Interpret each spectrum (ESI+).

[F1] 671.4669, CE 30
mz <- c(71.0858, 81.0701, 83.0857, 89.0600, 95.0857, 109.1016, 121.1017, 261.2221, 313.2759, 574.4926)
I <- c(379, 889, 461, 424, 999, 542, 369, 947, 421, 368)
ion <- c("C5H11+", "C6H9+", "C6H11+", NA, "C7H11+", "C8H13+", "C9H13+", "C18H29O+", NA, NA)
Result: Likely formula C37H67O8P ([M+H]+, ion C37H68O8P+). Likely class: Glycerophospholipids. Estimated probability 0.98. Retention time: 6.7 min.

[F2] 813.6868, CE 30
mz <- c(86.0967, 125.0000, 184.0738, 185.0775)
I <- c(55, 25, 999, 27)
ion <- c("C5H12N+", NA, "C5H15NO4P+", NA)
Result: sphingomyelin; SM 42:2;O2; C47H93N2O6P; [M+H]+. Sum composition; the individual chains are not resolved. Retention time: 6.5 min.

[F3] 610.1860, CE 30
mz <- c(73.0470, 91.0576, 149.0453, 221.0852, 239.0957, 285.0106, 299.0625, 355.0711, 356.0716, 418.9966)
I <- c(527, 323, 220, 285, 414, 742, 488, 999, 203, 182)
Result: Unassigned. Retention time: 6.8 min.

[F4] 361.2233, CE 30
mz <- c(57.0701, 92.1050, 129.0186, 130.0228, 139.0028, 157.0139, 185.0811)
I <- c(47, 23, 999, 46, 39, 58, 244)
ion <- c("C4H9+", NA, "C5H5O4+", NA, NA, "C6H5O5+", "C9H13O4+")
Result: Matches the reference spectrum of Tributyl citrate. Formula C18H32O7, ion [M+H]+, structure CCCCOC(=O)CC(O)(CC(=O)OCCCC)C(=O)OCCCC. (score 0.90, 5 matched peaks). Retention time: 6.8 min.

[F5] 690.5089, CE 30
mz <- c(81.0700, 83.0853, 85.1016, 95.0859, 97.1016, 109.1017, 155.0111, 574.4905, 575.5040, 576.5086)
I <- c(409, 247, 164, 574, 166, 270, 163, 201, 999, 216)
ion <- c("C6H9+", "C6H11+", "C6H13+", "C7H11+", "C7H13+", "C8H13+", "C3H8O5P+", NA, NA, NA)
Result: Composition C37H73NO8P+; not identified further. Likely class: Glycerophospholipids. Estimated probability 0.94. Retention time: 6.6 min.

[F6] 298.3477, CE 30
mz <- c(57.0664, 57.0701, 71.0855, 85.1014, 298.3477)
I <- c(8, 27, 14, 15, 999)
ion <- c(NA, "C4H9+", "C5H11+", "C6H13+", "C20H44N+ (precursor)")
Result: Composition C20H44N+; not identified further. Likely class: Organonitrogen compounds. Estimated probability 1.00. Retention time: 6.5 min.

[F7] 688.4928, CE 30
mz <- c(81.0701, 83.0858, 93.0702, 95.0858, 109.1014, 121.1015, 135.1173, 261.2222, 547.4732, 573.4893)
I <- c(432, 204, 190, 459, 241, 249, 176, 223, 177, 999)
ion <- c("C6H9+", "C6H11+", "C7H9+", "C7H11+", "C8H13+", "C9H13+", "C10H15+", "C18H29O+", "C35H63O4+", NA)
Result: Composition C37H71NO8P+; not identified further. Likely class: Glycerophospholipids. Estimated probability 0.97. Retention time: 6.5 min.

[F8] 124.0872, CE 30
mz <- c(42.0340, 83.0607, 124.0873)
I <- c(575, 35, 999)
ion <- c("C2H4N+", "C4H7N2+", "C6H10N3+ (precursor)")
Result: Likely formula C6H9N3 ([M+H]+, ion C6H10N3+). Estimated probability 0.92. Retention time: 6.5 min.
Chance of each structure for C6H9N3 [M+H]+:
2,4,6-trimethyl-1,3,5-triazine, Cc1nc(C)nc(C)n1: 0.43
3,3'-Iminobispropanenitrile, N#CCCNCCC#N: 0.10
2,5-dimethylpyrimidin-4-amine, Cc1ncc(C)c(N)n1: 0.03
not listed: 0.44

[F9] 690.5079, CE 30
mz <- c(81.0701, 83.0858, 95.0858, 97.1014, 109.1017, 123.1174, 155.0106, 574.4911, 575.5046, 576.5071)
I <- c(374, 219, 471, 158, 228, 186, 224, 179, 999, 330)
ion <- c("C6H9+", "C6H11+", "C7H11+", "C7H13+", "C8H13+", "C9H15+", "C3H8O5P+", NA, NA, NA)
Result: Composition C37H73NO8P+; not identified further. Likely class: Glycerophospholipids. Estimated probability 1.00. Retention time: 6.7 min.

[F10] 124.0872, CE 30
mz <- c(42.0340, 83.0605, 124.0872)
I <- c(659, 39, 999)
ion <- c("C2H4N+", "C4H7N2+", "C6H10N3+ (precursor)")
Result: Likely formula C6H9N3 ([M+H]+, ion C6H10N3+). Estimated probability 0.92. Retention time: 6.7 min.
Chance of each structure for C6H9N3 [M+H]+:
2,4,6-trimethyl-1,3,5-triazine, Cc1nc(C)nc(C)n1: 0.43
3,3'-Iminobispropanenitrile, N#CCCNCCC#N: 0.10
2,5-dimethylpyrimidin-4-amine, Cc1ncc(C)c(N)n1: 0.03
not listed: 0.44

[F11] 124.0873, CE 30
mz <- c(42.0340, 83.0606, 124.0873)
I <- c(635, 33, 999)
ion <- c("C2H4N+", "C4H7N2+", "C6H10N3+ (precursor)")
Result: Likely formula C6H9N3 ([M+H]+, ion C6H10N3+). Estimated probability 0.92. Retention time: 6.6 min.
Chance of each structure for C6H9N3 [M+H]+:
2,4,6-trimethyl-1,3,5-triazine, Cc1nc(C)nc(C)n1: 0.43
3,3'-Iminobispropanenitrile, N#CCCNCCC#N: 0.10
2,5-dimethylpyrimidin-4-amine, Cc1ncc(C)c(N)n1: 0.03
not listed: 0.44

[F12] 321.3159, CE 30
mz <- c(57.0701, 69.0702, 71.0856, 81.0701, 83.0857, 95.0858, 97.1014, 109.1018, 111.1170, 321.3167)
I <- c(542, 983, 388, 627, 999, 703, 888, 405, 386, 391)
ion <- c("C4H9+", "C5H9+", "C5H11+", "C6H9+", "C6H11+", "C7H11+", "C7H13+", "C8H13+", "C8H15+", "C22H41O+ (precursor)")
Result: Composition C22H41O+; not identified further. Likely class: Fatty Acyls. Estimated probability 1.00. Retention time: 6.6 min.

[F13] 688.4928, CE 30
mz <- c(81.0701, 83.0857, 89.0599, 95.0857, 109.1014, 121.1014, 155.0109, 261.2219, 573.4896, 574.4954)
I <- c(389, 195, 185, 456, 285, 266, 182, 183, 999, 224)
ion <- c("C6H9+", "C6H11+", NA, "C7H11+", "C8H13+", "C9H13+", "C3H8O5P+", "C18H29O+", NA, NA)
Result: Composition C37H71NO8P+; not identified further. Likely class: Glycerophospholipids. Estimated probability 0.97. Retention time: 6.6 min.

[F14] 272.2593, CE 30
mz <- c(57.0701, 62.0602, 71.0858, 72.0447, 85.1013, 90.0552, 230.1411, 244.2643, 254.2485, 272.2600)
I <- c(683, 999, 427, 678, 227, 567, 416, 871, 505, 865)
ion <- c("C4H9+", "C2H8NO+", "C5H11+", "C3H6NO+", "C6H13+", "C3H8NO2+", NA, "C15H34NO+", "C16H32NO+", "C16H34NO2+ (precursor)")
Result: Level 3: NAE 14:0 | C16H33NO2 | [M+H]+. The spectrum gives chain length, not branching or attachment site. Retention time: 6.8 min.

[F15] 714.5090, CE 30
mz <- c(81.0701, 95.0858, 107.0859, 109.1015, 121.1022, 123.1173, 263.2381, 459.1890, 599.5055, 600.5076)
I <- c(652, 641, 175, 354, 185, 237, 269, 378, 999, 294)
ion <- c("C6H9+", "C7H11+", "C8H11+", "C8H13+", "C9H13+", "C9H15+", "C18H31O+", NA, NA, NA)
Result: Composition C39H73NO8P+; not identified further. Likely class: Glycerophospholipids. Estimated probability 0.96. Retention time: 6.6 min.

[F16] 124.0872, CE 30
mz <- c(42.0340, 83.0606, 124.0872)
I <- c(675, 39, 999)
ion <- c("C2H4N+", "C4H7N2+", "C6H10N3+ (precursor)")
Result: Likely formula C6H9N3 ([M+H]+, ion C6H10N3+). Estimated probability 0.92. Retention time: 6.8 min.
Chance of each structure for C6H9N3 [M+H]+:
2,4,6-trimethyl-1,3,5-triazine, Cc1nc(C)nc(C)n1: 0.43
3,3'-Iminobispropanenitrile, N#CCCNCCC#N: 0.10
2,5-dimethylpyrimidin-4-amine, Cc1ncc(C)c(N)n1: 0.03
not listed: 0.44

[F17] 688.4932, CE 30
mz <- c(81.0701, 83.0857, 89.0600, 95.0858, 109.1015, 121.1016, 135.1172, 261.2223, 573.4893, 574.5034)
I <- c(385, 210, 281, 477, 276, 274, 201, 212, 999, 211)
ion <- c("C6H9+", "C6H11+", NA, "C7H11+", "C8H13+", "C9H13+", "C10H15+", "C18H29O+", NA, NA)
Result: Composition C37H71NO8P+; not identified further. Likely class: Glycerophospholipids. Estimated probability 0.97. Retention time: 6.6 min.

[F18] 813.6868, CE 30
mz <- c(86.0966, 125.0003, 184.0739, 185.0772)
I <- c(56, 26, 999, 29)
ion <- c("C5H12N+", NA, "C5H15NO4P+", NA)
Result: [M+H]+ of SM 42:2;O2, C47H93N2O6P (rule-based lipid annotation). Sum composition; the individual chains are not resolved. Retention time: 6.6 min.

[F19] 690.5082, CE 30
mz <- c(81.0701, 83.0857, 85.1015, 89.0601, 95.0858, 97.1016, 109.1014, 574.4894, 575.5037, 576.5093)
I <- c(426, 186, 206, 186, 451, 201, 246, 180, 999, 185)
ion <- c("C6H9+", "C6H11+", "C6H13+", NA, "C7H11+", "C7H13+", "C8H13+", NA, NA, NA)
Result: Composition C37H73NO8P+; not identified further. Estimated probability 0.94. Retention time: 6.7 min.

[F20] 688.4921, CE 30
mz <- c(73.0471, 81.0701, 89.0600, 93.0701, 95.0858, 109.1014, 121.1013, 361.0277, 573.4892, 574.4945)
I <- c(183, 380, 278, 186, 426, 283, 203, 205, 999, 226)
ion <- c(NA, "C6H9+", NA, "C7H9+", "C7H11+", "C8H13+", "C9H13+", NA, NA, NA)
Result: Composition C37H71NO8P+; not identified further. Likely class: Glycerophospholipids. Estimated probability 0.97. Retention time: 6.9 min.

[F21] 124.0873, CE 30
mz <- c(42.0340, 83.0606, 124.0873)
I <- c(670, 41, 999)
ion <- c("C2H4N+", "C4H7N2+", "C6H10N3+ (precursor)")
Result: Likely formula C6H9N3 ([M+H]+, ion C6H10N3+). Estimated probability 0.92. Retention time: 6.7 min.
Chance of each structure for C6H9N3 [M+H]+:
2,4,6-trimethyl-1,3,5-triazine, Cc1nc(C)nc(C)n1: 0.43
3,3'-Iminobispropanenitrile, N#CCCNCCC#N: 0.10
2,5-dimethylpyrimidin-4-amine, Cc1ncc(C)c(N)n1: 0.03
not listed: 0.44

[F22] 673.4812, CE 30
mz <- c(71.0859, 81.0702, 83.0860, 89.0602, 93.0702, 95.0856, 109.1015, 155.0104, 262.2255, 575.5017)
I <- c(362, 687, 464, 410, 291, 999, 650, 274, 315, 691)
ion <- c("C5H11+", "C6H9+", "C6H11+", NA, "C7H9+", "C7H11+", "C8H13+", "C3H8O5P+", NA, NA)
Result: Likely formula C37H69O8P ([M+H]+, ion C37H70O8P+). Likely class: Glycerophospholipids. Estimated probability 0.98. Retention time: 6.5 min.

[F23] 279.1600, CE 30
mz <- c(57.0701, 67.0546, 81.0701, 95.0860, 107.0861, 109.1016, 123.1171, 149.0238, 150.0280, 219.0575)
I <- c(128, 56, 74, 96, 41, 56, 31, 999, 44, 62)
ion <- c("C4H9+", "C5H7+", "C6H9+", "C7H11+", NA, "C8H13+", "C9H15+", "C8H5O3+", NA, NA)
Result: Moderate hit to Dibutyl phthalate, c1ccc(C(=O)OCCCC)c(C(=O)OCCCC)c1; C16H22O4 as [M+H]+. The formula is firmer than the structure. Could also be Diisobutyl phthalate (CC(C)COC(=O)c1ccccc1C(=O)OCC(C)C). Class: Benzene and substituted derivatives. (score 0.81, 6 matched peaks). Retention time: 6.7 min.

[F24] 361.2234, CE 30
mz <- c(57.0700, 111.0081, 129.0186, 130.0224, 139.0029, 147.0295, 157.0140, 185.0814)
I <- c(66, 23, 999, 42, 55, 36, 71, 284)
ion <- c("C4H9+", "C5H3O3+", "C5H5O4+", NA, NA, NA, "C6H5O5+", "C9H13O4+")
Result: C18H32O7, seen as [M+H]+. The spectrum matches Tributyl citrate, CCCCOC(=O)CC(O)(CC(=O)OCCCC)C(=O)OCCCC (MSI level 2). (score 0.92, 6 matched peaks). Retention time: 6.7 min.

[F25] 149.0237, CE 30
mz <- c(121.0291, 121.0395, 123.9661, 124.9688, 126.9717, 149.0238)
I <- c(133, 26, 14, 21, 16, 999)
ion <- c("C7H5O2+", NA, NA, NA, NA, "C8H5O3+ (precursor)")
Result: Composition C8H5O3+; not identified further. Possibly formed in the source. Estimated probability 0.98. Retention time: 6.5 min.

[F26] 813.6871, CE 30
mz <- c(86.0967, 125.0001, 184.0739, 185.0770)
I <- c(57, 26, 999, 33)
ion <- c("C5H12N+", NA, "C5H15NO4P+", NA)
Result: Level 3: SM 42:2;O2 | C47H93N2O6P | [M+H]+. Sum composition; the individual chains are not resolved. Retention time: 6.7 min.

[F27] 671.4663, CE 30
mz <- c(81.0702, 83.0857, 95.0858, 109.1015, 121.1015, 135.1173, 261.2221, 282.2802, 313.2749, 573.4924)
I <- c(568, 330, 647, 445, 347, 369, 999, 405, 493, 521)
ion <- c("C6H9+", "C6H11+", "C7H11+", "C8H13+", "C9H13+", "C10H15+", "C18H29O+", NA, "C19H37O3+", NA)
Result: Likely formula C37H67O8P ([M+H]+, ion C37H68O8P+). Likely class: Glycerophospholipids. Estimated probability 0.99. Retention time: 6.8 min.

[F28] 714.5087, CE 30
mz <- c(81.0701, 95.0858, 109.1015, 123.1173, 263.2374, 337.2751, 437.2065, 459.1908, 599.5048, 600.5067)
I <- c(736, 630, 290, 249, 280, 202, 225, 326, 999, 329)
ion <- c("C6H9+", "C7H11+", "C8H13+", "C9H15+", "C18H31O+", "C21H37O3+", NA, NA, NA, NA)
Result: Composition C39H73NO8P+; not identified further. Likely class: Glycerophospholipids. Estimated probability 0.96. Retention time: 6.7 min.

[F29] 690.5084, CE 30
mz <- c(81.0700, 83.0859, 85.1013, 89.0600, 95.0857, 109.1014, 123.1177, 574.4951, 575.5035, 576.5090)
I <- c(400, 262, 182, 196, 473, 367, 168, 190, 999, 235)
ion <- c("C6H9+", "C6H11+", "C6H13+", NA, "C7H11+", "C8H13+", "C9H15+", NA, NA, NA)
Result: Composition C37H73NO8P+; not identified further. Likely class: Glycerophospholipids. Estimated probability 0.94. Retention time: 6.8 min.

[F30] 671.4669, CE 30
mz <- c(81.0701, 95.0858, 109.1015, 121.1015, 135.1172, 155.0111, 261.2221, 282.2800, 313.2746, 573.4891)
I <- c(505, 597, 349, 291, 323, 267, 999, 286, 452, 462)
ion <- c("C6H9+", "C7H11+", "C8H13+", "C9H13+", "C10H15+", "C3H8O5P+", "C18H29O+", NA, "C19H37O3+", "C37H65O4+")
Result: Likely formula C37H67O8P ([M+H]+, ion C37H68O8P+). Likely class: Glycerophospholipids. Estimated probability 0.99. Retention time: 6.6 min.

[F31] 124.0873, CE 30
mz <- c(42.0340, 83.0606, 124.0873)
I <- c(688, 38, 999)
ion <- c("C2H4N+", "C4H7N2+", "C6H10N3+ (precursor)")
Result: Likely formula C6H9N3 ([M+H]+, ion C6H10N3+). Estimated probability 0.92. Retention time: 6.9 min.
Chance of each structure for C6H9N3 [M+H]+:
2,4,6-trimethyl-1,3,5-triazine, Cc1nc(C)nc(C)n1: 0.43
3,3'-Iminobispropanenitrile, N#CCCNCCC#N: 0.10
2,5-dimethylpyrimidin-4-amine, Cc1ncc(C)c(N)n1: 0.03
not listed: 0.44

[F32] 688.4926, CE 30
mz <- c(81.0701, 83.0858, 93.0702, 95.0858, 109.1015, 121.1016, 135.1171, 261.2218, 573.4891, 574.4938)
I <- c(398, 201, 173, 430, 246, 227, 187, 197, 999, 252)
ion <- c("C6H9+", "C6H11+", "C7H9+", "C7H11+", "C8H13+", "C9H13+", "C10H15+", "C18H29O+", NA, NA)
Result: Composition C37H71NO8P+; not identified further. Likely class: Glycerophospholipids. Estimated probability 0.97. Retention time: 6.7 min.

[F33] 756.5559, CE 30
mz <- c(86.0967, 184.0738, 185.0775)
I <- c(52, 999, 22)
ion <- c("C5H12N+", "C5H15NO4P+", NA)
Result: Likely formula C42H78NO8P ([M+H]+, ion C42H79NO8P+). Likely class: Glycerophospholipids. Estimated probability 0.95. Retention time: 6.5 min.

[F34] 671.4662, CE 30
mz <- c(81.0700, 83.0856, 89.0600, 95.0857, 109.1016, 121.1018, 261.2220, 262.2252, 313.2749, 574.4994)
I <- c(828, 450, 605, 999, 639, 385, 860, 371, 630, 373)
ion <- c("C6H9+", "C6H11+", NA, "C7H11+", "C8H13+", "C9H13+", "C18H29O+", NA, "C19H37O3+", NA)
Result: Likely formula C37H67O8P ([M+H]+, ion C37H68O8P+). Estimated probability 0.99. Retention time: 6.7 min.

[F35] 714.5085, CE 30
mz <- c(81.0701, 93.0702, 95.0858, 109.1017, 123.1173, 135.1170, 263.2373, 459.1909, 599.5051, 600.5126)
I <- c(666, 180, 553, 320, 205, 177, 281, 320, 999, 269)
ion <- c("C6H9+", "C7H9+", "C7H11+", "C8H13+", "C9H15+", "C10H15+", "C18H31O+", NA, NA, "C35H71NO4P+")
Result: Composition C39H73NO8P+; not identified further. Estimated probability 0.96. Retention time: 6.7 min.

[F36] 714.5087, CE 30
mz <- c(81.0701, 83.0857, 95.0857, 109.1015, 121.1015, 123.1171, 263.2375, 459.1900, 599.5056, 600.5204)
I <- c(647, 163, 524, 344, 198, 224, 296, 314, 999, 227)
ion <- c("C6H9+", "C6H11+", "C7H11+", "C8H13+", "C9H13+", "C9H15+", "C18H31O+", NA, NA, NA)
Result: Composition C39H73NO8P+; not identified further. Likely class: Glycerophospholipids. Estimated probability 0.96. Retention time: 6.9 min.

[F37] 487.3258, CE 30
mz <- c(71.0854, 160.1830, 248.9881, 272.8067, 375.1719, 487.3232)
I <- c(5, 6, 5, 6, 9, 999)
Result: Not annotated. Retention time: 6.9 min.

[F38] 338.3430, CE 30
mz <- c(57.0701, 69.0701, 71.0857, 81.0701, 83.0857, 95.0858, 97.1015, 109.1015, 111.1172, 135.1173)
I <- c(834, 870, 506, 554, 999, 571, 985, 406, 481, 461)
ion <- c("C4H9+", "C5H9+", "C5H11+", "C6H9+", "C6H11+", "C7H11+", "C7H13+", "C8H13+", "C8H15+", "C10H15+")
Result: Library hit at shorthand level: FA 22:1 amide | C22H43NO | [M+H]+. The chain is known only by its carbons and double bonds. Belongs to fatty acid amide. Retention time: 6.9 min.

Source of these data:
Acquired on: Thermo Orbitrap Exploris 120
Strain: isolate DR1
Group: thermophile
Treatment: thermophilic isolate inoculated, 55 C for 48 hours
Material: sterilized milk culture
Method: positive ion mode
This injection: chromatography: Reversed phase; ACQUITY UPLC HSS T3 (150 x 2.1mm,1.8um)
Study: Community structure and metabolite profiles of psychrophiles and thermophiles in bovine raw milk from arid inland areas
